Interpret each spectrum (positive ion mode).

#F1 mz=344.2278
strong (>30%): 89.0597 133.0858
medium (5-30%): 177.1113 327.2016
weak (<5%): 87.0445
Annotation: C14H30O8, seen as [M+NH4]+; assigned to heptaethylene glycol, OCCOCCOCCOCCOCCOCCOCCO. Class: Organooxygen compounds. Eluted at 2.2 min.
Candidates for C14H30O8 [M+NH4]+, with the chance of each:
heptaethylene glycol, OCCOCCOCCOCCOCCOCCOCCO: 96%
other: 4%
Peaks:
m/z 327.2016 C14H31O8+ (NH3 lost)
m/z 177.1113 C8H17O4+ (*CCOCCOCCOCCO)
m/z 133.0858 C6H13O3+ (*CCOCCOCCO)
m/z 89.0597 C4H9O2+ (*CCOCCO)

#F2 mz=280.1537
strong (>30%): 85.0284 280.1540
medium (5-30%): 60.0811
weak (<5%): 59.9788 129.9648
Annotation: Ion formula C15H22NO4+; adduct and structure open. Eluted at 2.3 min.
Peaks:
m/z 280.1540 C15H22NO4+ precursor
m/z 85.0284 C4H5O2+ (C11H17NO2 lost)
m/z 60.0811 C3H10N+

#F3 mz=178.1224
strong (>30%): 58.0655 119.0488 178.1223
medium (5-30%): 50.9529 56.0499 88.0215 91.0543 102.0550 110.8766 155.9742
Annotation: Ion formula C11H16NO+; adduct and structure open. Eluted at 2.4 min.
Candidates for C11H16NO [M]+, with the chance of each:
(3-formylphenyl)methyl-trimethylazanium, C[N+](C)(C)Cc1cccc(C=O)c1: 34%
(2-formylphenyl)methyl-trimethylazanium, C[N+](C)(C)Cc1ccccc1C=O: 27%
trimethyl(phenacyl)azanium, C[N+](C)(C)CC(=O)c1ccccc1: 16%
(4-formylphenyl)methyl-trimethylazanium, C[N+](C)(C)Cc1ccc(C=O)cc1: 4%
other: 19%
Peaks:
m/z 178.1223 C11H16NO+ precursor
m/z 119.0488 C8H7O+ (C3H9N lost)
m/z 91.0543 C7H7+ (C4H9NO lost)
m/z 58.0655 C3H8N+ (C8H8O lost)
m/z 56.0499 C3H6N+ (C8H10O lost)

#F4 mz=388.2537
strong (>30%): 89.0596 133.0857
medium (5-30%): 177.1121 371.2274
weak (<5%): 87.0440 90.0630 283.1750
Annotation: C16H34O9, seen as [M+NH4]+; assigned to Octaethylene glycol, OCCOCCOCCOCCOCCOCCOCCOCCO. Class: Organooxygen compounds. Eluted at 2.5 min.
Candidates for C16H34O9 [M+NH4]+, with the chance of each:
Octaethylene glycol, OCCOCCOCCOCCOCCOCCOCCOCCO: 90%
other: 10%
Peaks:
m/z 371.2274 C16H35O9+ (NH3 lost)
m/z 177.1121 C8H17O4+ (*CCOCCOCCOCCO)
m/z 133.0857 C6H13O3+ (*CCOCCOCCO)
m/z 89.0596 C4H9O2+ (*CCOCCO)

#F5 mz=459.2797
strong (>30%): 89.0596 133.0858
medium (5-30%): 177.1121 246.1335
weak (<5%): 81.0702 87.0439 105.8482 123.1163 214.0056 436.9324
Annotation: C20H42O11, seen as [M+H]+; assigned to decaethylene glycol, OCCOCCOCCOCCOCCOCCOCCOCCOCCOCCO. Class: Organooxygen compounds. Eluted at 2.8 min.
Candidates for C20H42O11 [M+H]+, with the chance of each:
decaethylene glycol, OCCOCCOCCOCCOCCOCCOCCOCCOCCOCCO: 90%
other: 10%
Peaks:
m/z 177.1121 C8H17O4+ (*CCOCCOCCOCCO)
m/z 133.0858 C6H13O3+ (*CCOCCOCCO)
m/z 89.0596 C4H9O2+ (*CCOCCO)

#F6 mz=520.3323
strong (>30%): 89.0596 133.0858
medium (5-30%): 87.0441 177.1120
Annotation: Putatively undecaethylene glycol (C22H46O12, [M+NH4]+): OCCOCCOCCOCCOCCOCCOCCOCCOCCOCCOCCO Regioisomers cannot be ruled out by MS2. (Organic oxygen compounds > Organooxygen compounds). Eluted at 2.9 min.
Peaks:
m/z 177.1120 C8H17O4+ (*CCOCCOCCOCCO)
m/z 133.0858 C6H13O3+ (*CCOCCOCCO)
m/z 89.0596 C4H9O2+ (*CCOCCO)
m/z 87.0441 C4H7O2+

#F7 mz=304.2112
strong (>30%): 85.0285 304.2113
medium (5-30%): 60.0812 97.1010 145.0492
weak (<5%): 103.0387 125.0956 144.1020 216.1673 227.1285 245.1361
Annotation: acylcarnitine; CAR 8:0;O; C15H29NO5; [M+H]+. Eluted at 2.9 min.
Peaks:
m/z 304.2113 C15H30NO5+ precursor
m/z 145.0492 C6H9O4+ (C9H21NO lost)
m/z 103.0387 C4H7O3+
m/z 97.1010 C7H13+
m/z 85.0285 C4H5O2+
m/z 60.0812 C3H10N+

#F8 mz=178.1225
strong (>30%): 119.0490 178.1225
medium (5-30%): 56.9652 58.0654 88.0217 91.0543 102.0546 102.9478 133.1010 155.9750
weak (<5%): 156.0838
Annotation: Ion formula C11H16NO+; adduct and structure open. Eluted at 2.9 min.
Candidates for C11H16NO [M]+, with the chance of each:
trimethyl(phenacyl)azanium, C[N+](C)(C)CC(=O)c1ccccc1: 23%
(3-formylphenyl)methyl-trimethylazanium, C[N+](C)(C)Cc1cccc(C=O)c1: 18%
(2-formylphenyl)methyl-trimethylazanium, C[N+](C)(C)Cc1ccccc1C=O: 17%
(4-formylphenyl)methyl-trimethylazanium, C[N+](C)(C)Cc1ccc(C=O)cc1: 4%
other: 38%
Peaks:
m/z 178.1225 C11H16NO+ precursor
m/z 133.1010 C10H13+ (CH3NO lost)
m/z 119.0490 C8H7O+ (C3H9N lost)
m/z 91.0543 C7H7+ (C4H9NO lost)
m/z 58.0654 C3H8N+ (C8H8O lost)

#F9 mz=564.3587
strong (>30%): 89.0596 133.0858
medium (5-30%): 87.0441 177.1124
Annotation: C24H50O13, [M+NH4]+: dodecaethylene glycol or an isomer (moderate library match). OCCOCCOCCOCCOCCOCCOCCOCCOCCOCCOCCOCCO. Class: Organooxygen compounds. Eluted at 2.9 min.
Peaks:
m/z 177.1124 C8H17O4+
m/z 133.0858 C6H13O3+
m/z 89.0596 C4H9O2+
m/z 87.0441 C4H7O2+

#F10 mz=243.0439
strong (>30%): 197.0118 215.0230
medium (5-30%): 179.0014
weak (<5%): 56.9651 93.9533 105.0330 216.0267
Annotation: Not annotated. Eluted at 3.0 min.

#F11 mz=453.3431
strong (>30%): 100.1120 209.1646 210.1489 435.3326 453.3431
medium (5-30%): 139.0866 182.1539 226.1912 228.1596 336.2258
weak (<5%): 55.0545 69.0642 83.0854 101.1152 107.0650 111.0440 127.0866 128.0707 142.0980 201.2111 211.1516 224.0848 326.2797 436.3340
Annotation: Ion formula C24H45N4O4+; adduct and structure open. Class: Lactams. Eluted at 3.0 min.
Peaks:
m/z 453.3431 C24H45N4O4+ precursor
m/z 435.3326 C24H43N4O3+ (H2O lost)
m/z 326.2797 C18H36N3O2+ (C6H9NO2 lost)
m/z 228.1596 C12H22NO3+
m/z 226.1912 C12H24N3O+
m/z 210.1489 C12H20NO2+
m/z 209.1646 C12H21N2O+
m/z 182.1539 C11H20NO+
m/z 139.0866 C7H11N2O+
m/z 128.0707 C6H10NO2+
m/z 127.0866 C6H11N2O+
m/z 111.0440 C6H7O2+
m/z 100.1120 C6H14N+
m/z 83.0854 C6H11+

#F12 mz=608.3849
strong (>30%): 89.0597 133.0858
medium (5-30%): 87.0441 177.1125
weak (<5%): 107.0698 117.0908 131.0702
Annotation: C26H54O14, seen as [M+NH4]+; assigned to HO-PEG13-OH, OCCOCCOCCOCCOCCOCCOCCOCCOCCOCCOCCOCCOCCO. Class: Organooxygen compounds. Eluted at 3.0 min.
Candidates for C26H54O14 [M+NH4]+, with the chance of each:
HO-PEG13-OH, OCCOCCOCCOCCOCCOCCOCCOCCOCCOCCOCCOCCOCCO: 97%
other: 3%
Peaks:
m/z 177.1125 C8H17O4+ (*CCOCCOCCOCCO)
m/z 133.0858 C6H13O3+ (*CCOCCOCCO)
m/z 89.0597 C4H9O2+ (*CCOCCO)
m/z 87.0441 C4H7O2+

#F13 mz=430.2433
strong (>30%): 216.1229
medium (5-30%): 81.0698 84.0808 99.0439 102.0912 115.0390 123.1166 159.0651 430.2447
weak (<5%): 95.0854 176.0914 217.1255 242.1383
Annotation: Ion formula C21H36NO8+; adduct and structure open. Class: Carboxylic acids and derivatives. Eluted at 3.1 min.
Peaks:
m/z 430.2447 C21H36NO8+ precursor
m/z 216.1229 C10H18NO4+
m/z 159.0651 C7H11O4+
m/z 123.1166 C9H15+
m/z 115.0390 C5H7O3+
m/z 102.0912 C5H12NO+
m/z 99.0439 C5H7O2+
m/z 84.0808 C5H10N+
m/z 81.0698 C6H9+

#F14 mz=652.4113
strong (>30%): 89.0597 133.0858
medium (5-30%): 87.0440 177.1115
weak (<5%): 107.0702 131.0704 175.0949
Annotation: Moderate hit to HO-PEG14-OH, OCCOCCOCCOCCOCCOCCOCCOCCOCCOCCOCCOCCOCCOCCO; C28H58O15 as [M+NH4]+. The formula is firmer than the structure. Eluted at 3.1 min.
Peaks:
m/z 177.1115 C8H17O4+
m/z 133.0858 C6H13O3+
m/z 131.0704 C6H11O3+
m/z 89.0597 C4H9O2+
m/z 87.0440 C4H7O2+

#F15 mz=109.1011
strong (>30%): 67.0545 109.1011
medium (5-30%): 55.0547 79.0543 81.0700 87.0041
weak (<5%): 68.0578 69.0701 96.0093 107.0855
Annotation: Ion formula C8H13+; adduct and structure open. Eluted at 3.2 min.
Peaks:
m/z 109.1011 C8H13+ precursor
m/z 81.0700 C6H9+ (C2H4 lost)
m/z 79.0543 C6H7+ (C2H6 lost)
m/z 67.0545 C5H7+ (C3H6 lost)
m/z 55.0547 C4H7+ (C4H6 lost)

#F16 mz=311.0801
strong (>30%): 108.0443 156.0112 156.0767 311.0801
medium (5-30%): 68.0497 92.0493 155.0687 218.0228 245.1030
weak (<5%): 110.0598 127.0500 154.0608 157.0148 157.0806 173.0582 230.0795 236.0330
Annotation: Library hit: Sulfadimethoxine; C12H14N4O4S; [M+H]+; COc1cc(NS(=O)(=O)c2ccc(N)cc2)nc(OC)n1. The isomer Sulfadoxine (COc1ncnc(NS(=O)(=O)c2ccc(N)cc2)c1OC) fits about as well. Compound class: Benzene and substituted derivatives. Eluted at 3.6 min.
Peaks:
m/z 311.0801 C12H15N4O4S+ precursor
m/z 245.1030 C12H13N4O2+ (H2O2S lost)
m/z 218.0228 C6H8N3O4S+ (C6H7N lost)
m/z 156.0767 C6H10N3O2+ (C6H5NO2S lost)
m/z 156.0112 C6H6NO2S+ (C6H9N3O2 lost)
m/z 154.0608 C6H8N3O2+ (C6H7NO2S lost)
m/z 127.0500 C5H7N2O2+ (C7H8N2O2S lost)
m/z 110.0598 C6H8NO+
m/z 108.0443 C6H6NO+
m/z 92.0493 C6H6N+

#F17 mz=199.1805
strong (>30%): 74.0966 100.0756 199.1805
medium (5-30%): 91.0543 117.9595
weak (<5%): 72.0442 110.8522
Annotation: C11H23N2O+; most likely C11H22N2O as [M+H]+. No structure assigned. Class: Organic carbonic acids and derivatives. Eluted at 3.7 min.
Candidates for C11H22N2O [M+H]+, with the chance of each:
3-cyclohexyl-1,1-diethylurea, CCN(CC)C(=O)NC1CCCCC1: 20%
other: 80%
Peaks:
m/z 199.1805 C11H23N2O+ precursor
m/z 100.0756 C5H10NO+ (C6H13N lost)
m/z 91.0543 C7H7+ (C4H16N2O lost)
m/z 74.0966 C4H12N+ (C7H11NO lost)
m/z 72.0442 C3H6NO+ (C8H17N lost)

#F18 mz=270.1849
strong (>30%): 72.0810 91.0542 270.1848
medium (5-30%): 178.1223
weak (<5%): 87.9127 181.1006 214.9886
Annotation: Ion formula C18H24NO+; adduct and structure open. Class: Benzene and substituted derivatives. Eluted at 3.8 min.
Candidates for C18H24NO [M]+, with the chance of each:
benzyl-dimethyl-(2-phenylmethoxyethyl)azanium, C[N+](C)(CCOCc1ccccc1)Cc1ccccc1: 30%
Cc1ccc(OCC[N+](C)(C)Cc2ccccc2)cc1 (in silico): 3%
other: 67%
Peaks:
m/z 270.1848 C18H24NO+ precursor
m/z 181.1006 C14H13+ (C4H11NO lost)
m/z 178.1223 C11H16NO+ (C7H8 lost)
m/z 91.0542 C7H7+ (C11H17NO lost)
m/z 72.0810 C4H10N+ (C14H14O lost)

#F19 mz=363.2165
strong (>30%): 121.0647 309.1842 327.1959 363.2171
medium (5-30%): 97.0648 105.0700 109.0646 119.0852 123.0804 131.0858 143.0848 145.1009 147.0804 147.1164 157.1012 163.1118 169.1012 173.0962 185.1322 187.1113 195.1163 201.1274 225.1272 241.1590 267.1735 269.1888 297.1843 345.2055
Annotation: [M+H]+, C21H30O5, CC12CCC(=O)C=C1CCC1C2C(O)CC2(C)C1CCC2(O)C(=O)CO, Hydrocortisone [level 2]. Class: Steroids and steroid derivatives. Eluted at 3.8 min.
Peaks:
m/z 363.2171 C21H31O5+ precursor
m/z 345.2055 C21H29O4+ (H2O lost)
m/z 327.1959 C21H27O3+ (2 H2O lost)
m/z 309.1842 C21H25O2+ (3 H2O lost)
m/z 297.1843 C20H25O2+ (CH6O3 lost)
m/z 269.1888 C19H25O+ (C2H6O4 lost)
m/z 267.1735 C19H23O+ (C2H8O4 lost)
m/z 241.1590 C17H21O+ (C4H10O4 lost)
m/z 201.1274 C14H17O+ (C7H14O4 lost)
m/z 187.1113 C13H15O+ (C8H16O4 lost)
m/z 185.1322 C14H17+ (C7H14O5 lost)
m/z 173.0962 C12H13O+ (C9H18O4 lost)
m/z 169.1012 C13H13+ (C8H18O5 lost)
m/z 163.1118 C11H15O+
m/z 157.1012 C12H13+
m/z 147.1164 C11H15+
m/z 147.0804 C10H11O+
m/z 145.1009 C11H13+
m/z 143.0848 C11H11+
m/z 131.0858 C10H11+
m/z 123.0804 C8H11O+
m/z 121.0647 C8H9O+
m/z 119.0852 C9H11+
m/z 109.0646 C7H9O+
m/z 105.0700 C8H9+
m/z 97.0648 C6H9O+

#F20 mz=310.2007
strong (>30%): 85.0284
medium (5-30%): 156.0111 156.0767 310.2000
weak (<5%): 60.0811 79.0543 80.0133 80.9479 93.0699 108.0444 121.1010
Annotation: Ion formula C17H28NO4+; adduct and structure open. Class: Fatty Acyls. Eluted at 3.9 min.
Peaks:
m/z 310.2000 C17H28NO4+ precursor
m/z 121.1010 C9H13+ (C8H15NO4 lost)
m/z 93.0699 C7H9+
m/z 85.0284 C4H5O2+

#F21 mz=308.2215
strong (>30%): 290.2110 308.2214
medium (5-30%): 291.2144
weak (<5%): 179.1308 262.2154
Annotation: C18H30NO3+; most likely C18H29NO3 as [M+H]+. No structure assigned. Eluted at 3.9 min.
Candidates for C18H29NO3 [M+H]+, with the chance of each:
1-hydroxy-12-(5-hydroxy-6-methylpyridin-2-yl)dodecan-6-one, Cc1nc(CCCCCCC(=O)CCCCCO)ccc1O: 6%
12-(4-hydroxyanilino)dodecanoic acid, O=C(O)CCCCCCCCCCCNc1ccc(O)cc1: 4%
O=C(O)CC1(CN2CC3(CCCCC3)CC2=O)CCCCC1: 3%
other: 87%
Peaks:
m/z 308.2214 C18H30NO3+ precursor
m/z 290.2110 C18H28NO2+ (H2O lost)
m/z 262.2154 C17H28NO+ (CH2O2 lost)

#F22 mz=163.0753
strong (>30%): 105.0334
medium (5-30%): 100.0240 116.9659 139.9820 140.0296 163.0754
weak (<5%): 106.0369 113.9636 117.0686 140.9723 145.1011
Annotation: Ion formula C10H11O2+; adduct and structure open. Eluted at 4.2 min.
Candidates, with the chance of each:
3-hydroxypropyl benzoate, O=C(OCCCO)c1ccccc1 as [M+H-H2O]+: 5%
Benzoylacetone, CC(=O)CC(=O)c1ccccc1 as [M+H]+: 5%
Allyl benzoate, C=CCOC(=O)c1ccccc1 as [M+H]+: 4%
other: 86%
Peaks:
m/z 163.0754 C10H11O2+ precursor
m/z 105.0334 C7H5O+ (C3H6O lost)

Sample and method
Species: Homo sapiens
Instrument: Q Exactive
Material: blood plasma
Method: C18 positive mode Q Exactive
Sampling clock time: 5:20
Clinical group: sleep deprivation
Extract: methanol-water (4:1)
Time: Visit2
Project: ONR Primary - Human-Plasma
